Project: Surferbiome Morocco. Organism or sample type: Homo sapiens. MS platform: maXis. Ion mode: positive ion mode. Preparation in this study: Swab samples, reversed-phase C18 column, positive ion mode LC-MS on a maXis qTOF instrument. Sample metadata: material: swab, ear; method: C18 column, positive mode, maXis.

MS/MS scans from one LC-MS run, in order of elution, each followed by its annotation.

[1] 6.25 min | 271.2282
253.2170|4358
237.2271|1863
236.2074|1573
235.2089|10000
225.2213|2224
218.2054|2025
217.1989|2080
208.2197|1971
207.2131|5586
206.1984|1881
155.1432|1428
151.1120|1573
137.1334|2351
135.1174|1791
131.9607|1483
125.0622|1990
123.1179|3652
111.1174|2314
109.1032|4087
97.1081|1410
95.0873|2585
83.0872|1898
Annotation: Tentative composition C16H31O3+.
Annotated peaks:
  m/z 83.0872 C6H11+
  m/z 95.0873 C7H11+
  m/z 109.1032 C8H13+
  m/z 111.1174 C8H15+
  m/z 123.1179 C9H15+
  m/z 125.0622 C7H9O2+
  m/z 135.1174 C10H15+
  m/z 137.1334 C10H17+
  m/z 155.1432 C10H19O+
  m/z 207.2131 C15H27+
  m/z 217.1989 C16H25+
  m/z 225.2213 C15H29O+
  m/z 235.2089 C16H27O+
  m/z 253.2170 C16H29O2+

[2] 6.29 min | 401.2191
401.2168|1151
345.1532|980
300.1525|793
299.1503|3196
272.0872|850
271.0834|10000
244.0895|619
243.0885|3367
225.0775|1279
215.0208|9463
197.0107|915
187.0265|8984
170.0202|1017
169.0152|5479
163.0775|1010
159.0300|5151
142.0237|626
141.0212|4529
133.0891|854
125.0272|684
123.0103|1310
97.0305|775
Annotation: Likely formula C20H32O8 ([M+H]+, ion C20H33O8+).
Annotated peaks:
  m/z 97.0305 C5H5O2+
  m/z 159.0300 C6H7O5+
  m/z 163.0775 C10H11O2+
  m/z 169.0152 C7H5O5+
  m/z 187.0265 C7H7O6+
  m/z 197.0107 C8H5O6+
  m/z 215.0208 C8H7O7+
  m/z 225.0775 C11H13O5+
  m/z 243.0885 C11H15O6+
  m/z 271.0834 C12H15O7+
  m/z 299.1503 C15H23O6+
  m/z 401.2168 C20H33O8+ precursor

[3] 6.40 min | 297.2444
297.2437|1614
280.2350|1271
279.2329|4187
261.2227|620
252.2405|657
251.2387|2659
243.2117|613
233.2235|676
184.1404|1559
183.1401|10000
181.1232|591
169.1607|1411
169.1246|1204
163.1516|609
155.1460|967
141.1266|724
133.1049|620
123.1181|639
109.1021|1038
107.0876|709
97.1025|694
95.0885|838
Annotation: Composition C18H33O3+; not identified further.
Annotated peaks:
  m/z 97.1025 C7H13+
  m/z 107.0876 C8H11+
  m/z 109.1021 C8H13+
  m/z 123.1181 C9H15+
  m/z 155.1460 C10H19O+
  m/z 169.1246 C10H17O2+
  m/z 169.1607 C11H21O+
  m/z 181.1232 C11H17O2+
  m/z 183.1401 C11H19O2+
  m/z 243.2117 C18H27+
  m/z 251.2387 C17H31O+
  m/z 261.2227 C18H29O+
  m/z 279.2329 C18H31O2+
  m/z 297.2437 C18H33O3+ precursor

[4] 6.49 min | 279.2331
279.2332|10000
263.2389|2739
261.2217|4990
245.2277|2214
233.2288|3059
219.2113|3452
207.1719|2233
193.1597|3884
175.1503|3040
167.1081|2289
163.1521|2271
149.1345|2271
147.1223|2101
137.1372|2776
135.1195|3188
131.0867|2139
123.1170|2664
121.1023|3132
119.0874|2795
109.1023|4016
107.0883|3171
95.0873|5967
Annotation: Composition C18H31O2+; not identified further.
Annotated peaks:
  m/z 95.0873 C7H11+
  m/z 109.1023 C8H13+
  m/z 119.0874 C9H11+
  m/z 121.1023 C9H13+
  m/z 123.1170 C9H15+
  m/z 131.0867 C10H11+
  m/z 135.1195 C10H15+
  m/z 149.1345 C11H17+
  m/z 167.1081 C10H15O2+
  m/z 175.1503 C13H19+
  m/z 193.1597 C13H21O+
  m/z 219.2113 C16H27+
  m/z 233.2288 C17H29+
  m/z 261.2217 C18H29O+
  m/z 279.2332 C18H31O2+ precursor

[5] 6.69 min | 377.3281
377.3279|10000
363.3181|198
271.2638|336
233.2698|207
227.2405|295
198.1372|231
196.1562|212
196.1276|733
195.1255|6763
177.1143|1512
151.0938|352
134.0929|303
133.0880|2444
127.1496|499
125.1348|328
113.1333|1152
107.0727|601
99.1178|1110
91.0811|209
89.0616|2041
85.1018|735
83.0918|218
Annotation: Likely formula C21H44O5 ([M+H]+, ion C21H45O5+).
Candidates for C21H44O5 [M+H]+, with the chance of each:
  0.43 2-[2-[2-(2-tridecoxyethoxy)ethoxy]ethoxy]ethanol, CCCCCCCCCCCCCOCCOCCOCCOCCO
  0.05 2-[2-[2-[2-(11-methyldodecoxy)ethoxy]ethoxy]ethoxy]ethanol, CC(C)CCCCCCCCCCOCCOCCOCCOCCO
  0.52 not listed
Annotated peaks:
  m/z 85.1018 C6H13+
  m/z 99.1178 C7H15+
  m/z 107.0727 C4H11O3+
  m/z 113.1333 C8H17+
  m/z 125.1348 C9H17+
  m/z 127.1496 C9H19+
  m/z 195.1255 C8H19O5+
  m/z 227.2405 C15H31O+
  m/z 271.2638 C17H35O2+
  m/z 377.3279 C21H45O5+ precursor

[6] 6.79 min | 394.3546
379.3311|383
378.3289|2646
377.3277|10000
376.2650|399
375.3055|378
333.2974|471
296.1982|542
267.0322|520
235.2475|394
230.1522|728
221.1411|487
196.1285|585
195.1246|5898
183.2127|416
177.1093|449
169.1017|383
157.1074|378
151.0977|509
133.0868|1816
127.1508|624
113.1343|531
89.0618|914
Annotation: Likely formula C21H44O5 ([M+NH4]+, ion C21H48NO5+). Class: Organooxygen compounds.
Candidates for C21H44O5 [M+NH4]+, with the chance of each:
  0.24 2-[2-[2-(2-tridecoxyethoxy)ethoxy]ethoxy]ethanol, CCCCCCCCCCCCCOCCOCCOCCOCCO
  0.10 2-[2-[2-[2-(11-methyldodecoxy)ethoxy]ethoxy]ethoxy]ethanol, CC(C)CCCCCCCCCCOCCOCCOCCOCCO
  0.03 CCCCCCCCCC(C)CCOCCOCCOCCOCCO (in silico)
  0.63 not listed
Annotated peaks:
  m/z 113.1343 C8H17+
  m/z 127.1508 C9H19+
  m/z 151.0977 C6H15O4+
  m/z 183.2127 C13H27+
  m/z 195.1246 C8H19O5+
  m/z 377.3277 C21H45O5+

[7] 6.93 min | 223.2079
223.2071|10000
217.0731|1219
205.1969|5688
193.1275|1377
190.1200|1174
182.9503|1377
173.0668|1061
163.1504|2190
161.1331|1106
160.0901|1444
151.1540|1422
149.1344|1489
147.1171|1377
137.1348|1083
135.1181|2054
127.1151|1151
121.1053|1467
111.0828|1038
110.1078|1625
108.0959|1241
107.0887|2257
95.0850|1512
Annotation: Composition C15H27O+; not identified further.
Candidates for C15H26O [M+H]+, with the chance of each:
  0.07 Patchoulol, CC1CCC2(O)C(C)(C)C3CCC2(C)C1C3
  0.06 b-Eudesmol, C=C1CCCC2(C)CCC(C(C)(C)O)CC12
  0.87 not listed
Annotated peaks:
  m/z 95.0850 C7H11+
  m/z 111.0828 C7H11O+
  m/z 135.1181 C10H15+
  m/z 137.1348 C10H17+
  m/z 149.1344 C11H17+
  m/z 161.1331 C12H17+
  m/z 163.1504 C12H19+
  m/z 205.1969 C15H25+
  m/z 223.2071 C15H27O+ precursor

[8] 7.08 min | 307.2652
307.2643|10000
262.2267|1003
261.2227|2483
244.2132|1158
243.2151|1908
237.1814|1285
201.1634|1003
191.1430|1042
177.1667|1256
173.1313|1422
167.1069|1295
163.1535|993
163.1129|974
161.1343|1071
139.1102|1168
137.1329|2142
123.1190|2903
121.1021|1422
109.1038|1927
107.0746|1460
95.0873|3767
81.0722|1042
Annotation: Composition C20H35O2+; not identified further.
Annotated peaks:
  m/z 81.0722 C6H9+
  m/z 95.0873 C7H11+
  m/z 109.1038 C8H13+
  m/z 121.1021 C9H13+
  m/z 123.1190 C9H15+
  m/z 137.1329 C10H17+
  m/z 161.1343 C12H17+
  m/z 163.1129 C11H15O+
  m/z 167.1069 C10H15O2+
  m/z 177.1667 C13H21+
  m/z 191.1430 C13H19O+
  m/z 243.2151 C18H27+
  m/z 261.2227 C18H29O+
  m/z 307.2643 C20H35O2+ precursor

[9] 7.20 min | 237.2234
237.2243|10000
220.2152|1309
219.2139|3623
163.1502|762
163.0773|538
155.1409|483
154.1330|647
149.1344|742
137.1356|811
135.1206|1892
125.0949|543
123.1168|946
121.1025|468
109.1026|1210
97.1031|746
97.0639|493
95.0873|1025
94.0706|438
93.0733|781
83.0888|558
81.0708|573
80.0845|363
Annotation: Composition C16H29O+; not identified further.
Candidates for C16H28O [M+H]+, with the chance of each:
  0.09 Ambroxide, CC1(C)CCCC2(C)C1CCC1(C)OCCC12
  0.05 Isobornyl cyclohexanol, CC1C2CC(CC2C2CCCC(O)C2)C1(C)C
  0.86 not listed
Annotated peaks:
  m/z 81.0708 C6H9+
  m/z 95.0873 C7H11+
  m/z 97.0639 C6H9O+
  m/z 97.1031 C7H13+
  m/z 109.1026 C8H13+
  m/z 121.1025 C9H13+
  m/z 123.1168 C9H15+
  m/z 149.1344 C11H17+
  m/z 163.1502 C12H19+
  m/z 219.2139 C16H27+
  m/z 237.2243 C16H29O+ precursor

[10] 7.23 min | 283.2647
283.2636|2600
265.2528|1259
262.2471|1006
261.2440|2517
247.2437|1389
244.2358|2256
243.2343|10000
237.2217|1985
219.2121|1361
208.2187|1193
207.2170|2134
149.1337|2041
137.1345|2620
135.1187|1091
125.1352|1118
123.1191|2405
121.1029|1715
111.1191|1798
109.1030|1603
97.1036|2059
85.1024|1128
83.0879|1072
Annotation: Composition C18H35O2+; not identified further.
Annotated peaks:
  m/z 83.0879 C6H11+
  m/z 85.1024 C6H13+
  m/z 97.1036 C7H13+
  m/z 109.1030 C8H13+
  m/z 111.1191 C8H15+
  m/z 121.1029 C9H13+
  m/z 123.1191 C9H15+
  m/z 125.1352 C9H17+
  m/z 135.1187 C10H15+
  m/z 137.1345 C10H17+
  m/z 149.1337 C11H17+
  m/z 219.2121 C16H27+
  m/z 237.2217 C16H29O+
  m/z 243.2343 C15H31O2+
  m/z 247.2437 C18H31+
  m/z 265.2528 C18H33O+
  m/z 283.2636 C18H35O2+ precursor

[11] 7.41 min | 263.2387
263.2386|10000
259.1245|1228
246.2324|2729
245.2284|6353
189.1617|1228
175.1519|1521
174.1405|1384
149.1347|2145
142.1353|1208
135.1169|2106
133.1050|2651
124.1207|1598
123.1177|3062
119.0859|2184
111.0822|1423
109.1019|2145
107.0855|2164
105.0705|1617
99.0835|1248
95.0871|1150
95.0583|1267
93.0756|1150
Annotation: Composition C18H31O+; not identified further.
Annotated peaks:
  m/z 95.0871 C7H11+
  m/z 105.0705 C8H9+
  m/z 107.0855 C8H11+
  m/z 109.1019 C8H13+
  m/z 111.0822 C7H11O+
  m/z 119.0859 C9H11+
  m/z 123.1177 C9H15+
  m/z 135.1169 C10H15+
  m/z 149.1347 C11H17+
  m/z 245.2284 C18H29+
  m/z 263.2386 C18H31O+ precursor

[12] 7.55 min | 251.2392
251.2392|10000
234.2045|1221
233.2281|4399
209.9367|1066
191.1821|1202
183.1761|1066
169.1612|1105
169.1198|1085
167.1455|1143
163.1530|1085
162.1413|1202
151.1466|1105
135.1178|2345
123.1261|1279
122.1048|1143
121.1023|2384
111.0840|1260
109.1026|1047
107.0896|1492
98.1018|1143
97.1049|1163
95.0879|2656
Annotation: Composition C17H31O+; not identified further.
Annotated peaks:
  m/z 95.0879 C7H11+
  m/z 109.1026 C8H13+
  m/z 121.1023 C9H13+
  m/z 135.1178 C10H15+
  m/z 167.1455 C11H19O+
  m/z 169.1612 C11H21O+
  m/z 183.1761 C12H23O+
  m/z 191.1821 C14H23+
  m/z 233.2281 C17H29+
  m/z 251.2392 C17H31O+ precursor

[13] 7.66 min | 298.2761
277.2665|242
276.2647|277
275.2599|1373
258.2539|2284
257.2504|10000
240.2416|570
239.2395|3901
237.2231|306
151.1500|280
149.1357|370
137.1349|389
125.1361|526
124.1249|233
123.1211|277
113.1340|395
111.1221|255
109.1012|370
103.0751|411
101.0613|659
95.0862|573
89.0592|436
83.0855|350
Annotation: Composition C18H36NO2+; not identified further.
Annotated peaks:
  m/z 95.0862 C7H11+
  m/z 101.0613 C5H9O2+
  m/z 103.0751 C5H11O2+
  m/z 239.2395 C16H31O+
  m/z 257.2504 C16H33O2+

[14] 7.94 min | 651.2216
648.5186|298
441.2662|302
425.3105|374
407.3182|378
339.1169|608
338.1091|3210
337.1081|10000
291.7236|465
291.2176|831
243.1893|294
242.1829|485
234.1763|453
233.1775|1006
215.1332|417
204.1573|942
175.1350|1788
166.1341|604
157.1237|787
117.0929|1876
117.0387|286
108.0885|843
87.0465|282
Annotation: Composition C36H36NaO10+; not identified further.
Annotated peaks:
  m/z 117.0929 C6H13O2+
  m/z 157.1237 C9H17O2+
  m/z 175.1350 C9H19O3+
  m/z 233.1775 C12H25O4+
